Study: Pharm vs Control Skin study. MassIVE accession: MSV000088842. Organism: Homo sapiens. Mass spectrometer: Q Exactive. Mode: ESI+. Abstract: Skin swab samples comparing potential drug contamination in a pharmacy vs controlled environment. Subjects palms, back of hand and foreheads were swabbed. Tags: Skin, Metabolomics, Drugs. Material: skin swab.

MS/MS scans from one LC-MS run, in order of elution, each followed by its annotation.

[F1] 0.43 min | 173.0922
112.076:999[C6H10NO+ (loss of CH3NO2)] 69.070:305[C5H9+] 84.081:135[C5H10N+ (loss of C2H3NO3)] 67.055:100[C5H7+] 130.086:97[C6H12NO2+ (loss of HNCO)] 95.049:76[C6H7O+ (loss of CH6N2O2)] 113.060:56[C6H9O2+ (loss of CH4N2O)] 127.076:54 99.081:45[C6H11O+ (loss of CH2N2O2)] 111.080:41
Annotation: Ion C7H13N2O3+, likely [M+H]+ of C7H12N2O3; structure open.

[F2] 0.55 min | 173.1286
100.076:999[C5H10NO+ (loss of C3H7NO)] 99.092:315[C5H11N2+ (loss of C3H6O2)] 117.102:274[C5H13N2O+ (loss of C3H4O)] 97.065:204[C6H9O+ (loss of C2H8N2O)] 155.107:182 99.081:177[C6H11O+ (loss of C2H6N2O)] 109.065:163[C7H9O+ (loss of CH8N2O)] 127.076:132[C7H11O2+ (loss of CH6N2)] 99.044:126[C5H7O2+ (loss of C3H10N2)] 137.060:117 95.086:89[C7H11+ (loss of CH6N2O2)] 155.070:83 85.065:77[C5H9O+ (loss of C3H8N2O)] 81.070:77[C6H9+ (loss of C2H8N2O2)]
Annotation: Ion C8H17N2O2+, likely [M+H]+ of C8H16N2O2; structure open.
Possible structures for C8H16N2O2 [M+H]+ (probability): N-[2-(propanoylamino)ethyl]propanamide, CCC(=O)NCCNC(=O)CC (8%); CCC(=O)NCCCCNC=O (in silico) (7%); none of these (85%)

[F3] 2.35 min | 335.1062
335.107:999[C16H19N2O4S+ precursor] 289.101:146[C15H17N2O2S+ (loss of CH2O2)] 128.053:119[C6H10NS+] 176.071:81[C10H10NO2+] 160.043:76[C6H10NO2S+] 174.058:41[C7H12NO2S+] 159.091:35[C10H11N2+] 173.051:24 91.055:22 114.037:21 100.040:20[C4H6NO2+] 130.065:20 153.121:18 144.040:16
Annotation: C16H18N2O4S, seen as [M+H]+. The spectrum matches Penicillin G, CC1(C)SC2C(NC(=O)Cc3ccccc3)C(=O)N2C1C(=O)O (MSI level 2).

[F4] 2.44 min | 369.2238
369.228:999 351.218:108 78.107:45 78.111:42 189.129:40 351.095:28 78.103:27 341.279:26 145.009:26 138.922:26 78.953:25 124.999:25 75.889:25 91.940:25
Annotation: Unknown.

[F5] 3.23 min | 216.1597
198.149:999[C11H20NO2+ (loss of H2O)] 135.117:276[C10H15+ (loss of CH7NO3)] 152.144:244[C10H18N+ (loss of CH2O2 + H2O)] 153.127:167[C10H17O+ (loss of CH5NO2)] 180.138:127[C11H18NO+ (loss of 2 H2O)] 69.070:96[C5H9+] 170.154:78[C10H20NO+ (loss of CH2O2)] 107.086:62[C8H11+] 93.070:56[C7H9+] 157.123:54 81.070:50[C6H9+] 121.101:44 97.065:43[C6H9O+]
Annotation: Level 3: related to the [M+H]+ ion of a known compound, CCCC(C)CC(CN)CC(=O)O, with +CO (+27.9949 Da). Likely C11H21NO3, observed as [M+H]+. The scaffold is a hypothesis.

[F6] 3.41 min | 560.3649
89.060:999[C4H9O2+] 133.086:472[C6H13O3+] 87.044:364[C4H7O2+] 131.071:77[C6H11O3+] 177.113:75[C8H17O4+] 73.065:48[C4H9O+] 117.091:44[C6H13O2+] 175.096:40[C8H15O4+]
Annotation: Ion C25H54NO12+, likely [M+NH4]+ of C25H50O12; structure open.
Possible structures for C25H50O12 [M+NH4]+ (probability): C=CCOCCOCCOCCOCCOCCOCCOCCOCCOCCOCCOCCO (44%); CC(C)(C)OC(=O)CCOCCOCCOCCOCCOCCOCCOCCOCCOCCO (5%); C=C(C)OCCOCCOCCOCCOCCOCCOCCOCCOCCOCCOCCO (in silico) (3%); none of these (48%)

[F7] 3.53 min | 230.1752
212.165:999[C12H22NO2+ (loss of H2O)] 166.159:280[C11H20N+ (loss of CH2O2 + H2O)] 149.133:220[C11H17+ (loss of CH7NO3)] 194.154:121[C12H20NO+ (loss of 2 H2O)] 83.086:86[C6H11+] 184.170:73[C11H22NO+ (loss of CH2O2)] 167.143:71[C11H19O+ (loss of CH5NO2)] 81.070:69[C6H9+] 93.070:61[C7H9+] 69.070:51[C5H9+] 121.101:49[C9H13+] 159.117:44[C12H15+ (loss of H9NO3)] 107.086:43[C8H11+] 67.055:40[C5H7+]
Annotation: Ion C12H24NO3+, likely [M+H]+ of C12H23NO3; structure open.
Possible structures for C12H23NO3 [M+H]+ (probability): 12-amino-12-oxododecanoic acid, NC(=O)CCCCCCCCCCC(=O)O (in silico) (21%); none of these (79%)

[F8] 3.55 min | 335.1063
160.043:999[C6H10NO2S+] 176.071:806[C10H10NO2+] 114.037:199[C5H8NS+] 125.096:86 91.054:68[C7H7+] 98.024:61[C4H4NO2+] 189.070:56 109.065:47 85.065:45 123.080:44
Annotation: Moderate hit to Penicillin G, CC1(C)SC2C(NC(=O)Cc3ccccc3)C(=O)N2C1C(=O)O; C16H18N2O4S as [M+H]+. The formula is firmer than the structure. (Organic acids and derivatives / Carboxylic acids and derivatives)

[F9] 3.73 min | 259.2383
198.185:999[C12H24NO+ (loss of C2H7NO)] 259.238:187[C14H31N2O2+ precursor] 242.211:109[C14H28NO2+ (loss of NH3)]
Annotation: Ion C14H31N2O2+, likely [M+H]+ of C14H30N2O2; structure open.
Possible structures for C14H30N2O2 [M+H]+ (probability): N-[2-(2-hydroxyethylamino)ethyl]decanamide, CCCCCCCCCC(=O)NCCNCCO (15%); none of these (85%)

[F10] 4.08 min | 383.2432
261.185:999[C17H25O2+] 163.076:667[C10H11O2+] 191.107:588[C12H15O2+] 251.128:336[C14H19O4+] 245.154:333 319.227:264[C20H31O3+ (loss of CH2O2 + H2O)] 205.122:240[C13H17O2+] 59.050:185[C3H7O+] 165.091:176[C10H13O2+] 159.117:176[C12H15+] 307.191:170[C18H27O4+ (loss of C3H8O2)] 189.128:136[C13H17O+] 203.107:116[C13H15O2+] 273.149:104
Annotation: Precursor ion composition C21H35O6+; no structure assigned.

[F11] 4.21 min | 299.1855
111.044:999[C6H7O2+] 101.060:792[C5H9O2+] 129.055:555[C6H9O3+] 135.117:422[C10H15+] 153.128:388[C10H17O+] 147.065:225[C6H11O4+] 69.070:221[C5H9+] 55.055:216[C4H7+] 83.049:196[C5H7O+] 95.086:192[C7H11+] 107.086:161[C8H11+] 97.065:146[C6H9O+] 299.184:138[C16H27O5+ precursor] 81.070:130[C6H9+]
Annotation: The ion is C16H27O5+.

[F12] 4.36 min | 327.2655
100.076:999[C5H10NO+] 327.265:227[C18H35N2O3+ precursor] 95.086:121[C7H11+] 210.186:102[C13H24NO+] 81.070:83[C6H9+] 109.102:79[C8H13+] 107.085:71[C8H11+] 67.055:67[C5H7+] 299.269:59[C17H35N2O2+ (loss of CO)] 291.196:55 93.070:55[C7H9+] 99.081:54[C6H11O+] 133.101:52[C10H13+] 57.070:49[C4H9+]
Annotation: The ion is C18H35N2O3+.

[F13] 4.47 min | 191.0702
145.065:999[C10H9O+ (loss of CH2O2)] 173.060:733[C11H9O2+ (loss of H2O)] 117.070:276[C9H9+ (loss of C2H2O3)] 191.070:46[C11H11O3+ precursor]
Annotation: The ion is C11H11O3+.
Possible structures for C11H12O4 [M+H-H2O]+ (probability): Benzylsuccinic acid, O=C(O)CC(Cc1ccccc1)C(=O)O (30%); none of these (70%)

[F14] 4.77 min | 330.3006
60.045:999[C2H6NO+] 81.070:406[C6H9+] 294.280:399[C19H36NO+ (loss of 2 H2O)] 67.055:374[C5H7+] 277.216:296 93.070:286[C7H9+] 195.138:280 95.086:256[C7H11+] 139.112:234[C9H15O+] 69.070:230[C5H9+] 121.101:218[C9H13+] 135.117:198[C10H15+] 109.101:178[C8H13+] 83.086:166[C6H11+]
Annotation: Ion C19H40NO3+, likely [M+H]+ of C19H39NO3; structure open.

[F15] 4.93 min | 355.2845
107.070:999[C4H11O3+] 89.060:478 57.070:215[C4H9+] 71.086:167[C5H11+] 85.101:82[C6H13+]
Annotation: Tentative composition C21H39O4+. This ion alone may not settle the call.

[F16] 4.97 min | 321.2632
89.060:999 133.086:290 71.086:269[C5H11+] 57.070:189[C4H9+] 85.102:132[C6H13+] 195.122:121[C8H19O5+] 151.111:82[C10H15O+] 69.070:76[C5H9+] 109.065:75[C7H9O+] 73.065:72[C4H9O+] 143.116:68 222.076:66 54.940:48
Annotation: Ion C17H37O5+, likely [M+H]+ of C17H36O5; structure open. Likely class: Organooxygen compounds.
Possible structures for C17H36O5 [M+H]+ (probability): 2-[2-[2-(2-nonoxyethoxy)ethoxy]ethoxy]ethanol, CCCCCCCCCOCCOCCOCCOCCO (30%); 2-[2-[2-[2-(7-methyloctoxy)ethoxy]ethoxy]ethoxy]ethanol, CC(C)CCCCCCOCCOCCOCCOCCO (4%); none of these (66%)

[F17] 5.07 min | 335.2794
89.060:999 85.101:564[C6H13+] 71.086:494[C5H11+] 57.070:412[C4H9+] 133.086:399 195.123:326[C8H19O5+] 335.280:106[C18H39O5+ precursor] 177.112:92 83.086:67[C6H11+] 151.096:60[C6H15O4+] 107.070:45[C4H11O3+]
Annotation: The ion is C18H39O5+. Likely class: Organooxygen compounds.

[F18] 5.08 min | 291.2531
89.060:999 71.086:701[C5H11+] 85.101:671[C6H13+] 57.070:631[C4H9+] 151.097:374[C6H15O4+] 133.086:214 83.086:42[C6H11+]
Annotation: The ion is C16H35O4+. Likely class: Organooxygen compounds.

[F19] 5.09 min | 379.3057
89.060:999[C4H9O2+] 133.086:475[C6H13O3+] 85.101:398[C6H13+] 71.086:344[C5H11+] 57.070:318[C4H9+] 73.065:209[C4H9O+] 83.086:112[C6H11+] 239.149:108[C10H23O6+] 177.113:50[C8H17O4+] 74.069:48
Annotation: The ion is C20H43O6+. Likely class: Organooxygen compounds.

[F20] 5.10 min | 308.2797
89.060:999 151.097:973[C6H15O4+] 85.101:573[C6H13+] 71.086:468[C5H11+] 57.070:416[C4H9+] 133.086:284 291.253:283[C16H35O4+ (loss of NH3)] 107.071:79[C4H11O3+] 99.117:67[C7H15+] 124.084:57 123.081:50[C8H11O+]
Annotation: Ion C16H38NO4+, likely [M+NH4]+ of C16H34O4; structure open. Likely class: Organooxygen compounds.
Possible structures for C16H34O4 [M+NH4]+ (probability): 2-[2-(2-decoxyethoxy)ethoxy]ethanol, CCCCCCCCCCOCCOCCOCCO (49%); 2-[2-[2-(8-methylnonoxy)ethoxy]ethoxy]ethanol, CC(C)CCCCCCCOCCOCCOCCO (14%); 2-[2-[2-(3-methylnonoxy)ethoxy]ethoxy]ethanol, CCCCCCC(C)CCOCCOCCOCCO (6%); 2-[2-[2-(7-methylnonoxy)ethoxy]ethoxy]ethanol, CCC(C)CCCCCCOCCOCCOCCO (4%); none of these (27%)

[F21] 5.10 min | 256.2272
74.060:999[C3H8NO+] 256.228:207[C15H30NO2+ precursor] 109.101:151[C8H13+] 57.070:143[C4H9+] 71.086:141[C5H11+] 95.086:127[C7H11+] 137.097:75[C9H13O+] 200.201:75[C12H26NO+ (loss of C3H4O)] 85.101:66[C6H13+] 81.070:61[C6H9+] 209.849:43 83.086:43[C6H11+] 52.036:41
Annotation: Ion C15H30NO2+, likely [M+H]+ of C15H29NO2; structure open.

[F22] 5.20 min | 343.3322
282.279:999[C18H36NO+ (loss of C2H7NO)] 240.233:207[C15H30NO+] 343.332:128[C20H43N2O2+ precursor] 326.306:76[C20H40NO2+ (loss of NH3)] 163.076:43
Annotation: Ion C20H43N2O2+, likely [M+H]+ of C20H42N2O2; structure open.
Possible structures for C20H42N2O2 [M+H]+ (probability): N-[2-(2-hydroxyethylamino)ethyl]hexadecanamide, CCCCCCCCCCCCCCCC(=O)NCCNCCO (16%); CCCCCCCCCCCCCCCC(=O)N(CCN)CCO (in silico) (6%); none of these (78%)

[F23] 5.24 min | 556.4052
227.201:999[C14H27O2+] 89.060:474[C4H9O2+] 133.086:190[C6H13O3+] 57.070:85[C4H9+] 71.086:75[C5H11+] 85.101:62[C6H13+]
Annotation: Ion C27H58NO10+, likely [M+NH4]+ of C27H54O10; structure open.
Possible structures for C27H54O10 [M+NH4]+ (probability): CCCCCCCCCCCC(=O)OCCOCC(O)COCCOCCOCCOCCOCCO (in silico) (9%); CCCCCCCCCCCC(=O)OCCOCCOCC(O)COCCOCCOCCOCCO (in silico) (7%); none of these (84%)

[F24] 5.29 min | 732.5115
227.201:999[C14H27O2+] 89.060:411[C4H9O2+] 133.086:249[C6H13O3+] 177.111:50 145.087:44[C7H13O3+] 645.700:40
Annotation: Ion C35H74NO14+, likely [M+NH4]+ of C35H70O14; structure open.
Possible structures for C35H70O14 [M+NH4]+ (probability): CCCCCCCCCCCC(=O)OCCOCCOCCOCCOCCOCCOCCOCCOCCOCCOCC(O)CO (in silico) (6%); CCCCCCCCCCCC(=O)OCCOCCOCCOCCOCCOCCOCC(O)COCCOCCOCCOCCO (in silico) (5%); CCCCCCCCCCCC(=O)OCCOCC(O)COCCOCCOCCOCCOCCOCCOCCOCCOCCO (in silico) (4%); none of these (85%)

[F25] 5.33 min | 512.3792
227.201:999[C14H27O2+] 89.060:251[C4H9O2+] 133.086:117[C6H13O3+] 57.070:43[C4H9+] 71.086:41[C5H11+]
Annotation: Ion C25H54NO9+, likely [M+NH4]+ of C25H50O9; structure open.

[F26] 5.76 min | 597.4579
89.060:999[C4H9O2+] 133.086:520[C6H13O3+] 57.070:482[C4H9+] 71.086:383[C5H11+] 85.101:210[C6H13+] 59.050:102[C3H7O+] 177.113:99[C8H17O4+] 538.649:82 511.947:75 377.736:69 119.995:65 73.065:64[C4H9O+] 373.775:60 198.173:58
Annotation: Ion C31H65O10+, likely [M+H]+ of C31H64O10; structure open. Likely class: Organooxygen compounds.
Possible structures for C31H64O10 [M+H]+ (probability): CCCCCCCCCCCCCOCCOCCOCCOCCOCCOCCOCCOCCOCCO (29%); CC(C)CCCCCCCCCCOCCOCCOCCOCCOCCOCCOCCOCCOCCO (6%); CCCCCCCCCCC(C)COCCOCCOCCOCCOCCOCCOCCOCCOCCO (3%); none of these (62%)

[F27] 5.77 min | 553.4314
89.060:999[C4H9O2+] 57.070:492[C4H9+] 133.086:485[C6H13O3+] 71.086:439[C5H11+] 85.101:245[C6H13+] 177.113:126[C8H17O4+] 253.214:68 87.044:61[C4H7O2+] 65.956:45
Annotation: The ion is C29H61O9+. Likely class: Organooxygen compounds.

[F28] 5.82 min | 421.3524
89.060:999 57.070:606[C4H9+] 71.086:564[C5H11+] 133.086:548 85.101:400[C6H13+] 239.150:158[C10H23O6+] 177.112:105 69.070:81[C5H9+] 151.097:61[C6H15O4+] 113.132:51[C8H17+] 421.354:43[C23H49O6+ precursor] 327.221:41 111.117:40[C8H15+] 195.123:40[C8H19O5+]
Annotation: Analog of Laureth-5 (CCCCCCCCCCCCOCCOCCOCCOCCOCCO); mass difference +14.0157, +CH2. So [M+H]+ of C23H48O6. Most simply one more CH2 (methylated form or homolog), position undetermined. The scaffold is a hypothesis.

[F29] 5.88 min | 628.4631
255.232:999[C16H31O2+] 89.060:247[C4H9O2+] 133.086:169[C6H13O3+] 101.060:42[C5H9O2+]
Annotation: Ion C31H66NO11+, likely [M+NH4]+ of C31H62O11; structure open.
Possible structures for C31H62O11 [M+NH4]+ (probability): CCCCCCCCCCCCCC(=O)OCCOCCOCCOCC(O)COCCOCCOCCOCCO (in silico) (7%); CCCCCCCCCCCCCC(=O)OCCOCCOCCOCCOCC(O)COCCOCCOCCO (in silico) (6%); none of these (87%)

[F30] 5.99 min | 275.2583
89.060:999 107.070:647[C4H11O3+] 57.070:511[C4H9+] 71.086:450[C5H11+] 85.101:277[C6H13+]
Annotation: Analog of Triethylene Glycol Monododecyl Ether (CCCCCCCCCCCCOCCOCCOCCO); mass difference -44.0262, -C2H4O. Formula C16H34O3, [M+H]+.

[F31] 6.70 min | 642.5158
89.060:999[C4H9O2+] 133.086:472[C6H13O3+] 57.070:332[C4H9+] 71.086:260[C5H11+] 85.101:145[C6H13+] 177.112:87[C8H17O4+] 117.091:85[C6H13O2+] 97.101:71[C7H13+] 69.070:68[C5H9+] 73.065:55[C4H9O+] 111.116:43[C8H15+] 83.086:42[C6H11+]
Annotation: Ion C33H72NO10+, likely [M+NH4]+ of C33H68O10; structure open. Likely class: Organooxygen compounds.
Possible structures for C33H68O10 [M+NH4]+ (probability): CCCCCCCCCCCCCCCOCCOCCOCCOCCOCCOCCOCCOCCOCCO (30%); none of these (70%)

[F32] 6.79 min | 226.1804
81.070:999[C6H9+] 95.086:864[C7H11+] 173.133:841[C13H17+ (loss of 2 H2O + NH3)] 107.086:643[C8H11+] 131.086:501[C10H11+ (loss of C3H13NO2)] 93.070:420[C7H9+] 67.055:386[C5H7+] 163.148:294[C12H19+ (loss of CH5NO2)] 121.101:259[C9H13+] 226.181:251[C13H24NO2+ precursor] 149.133:240[C11H17+ (loss of C2H7NO2)] 79.055:225[C6H7+] 147.117:215[C11H15+ (loss of C2H9NO2)] 83.086:212[C6H11+]
Annotation: The ion is C13H24NO2+.
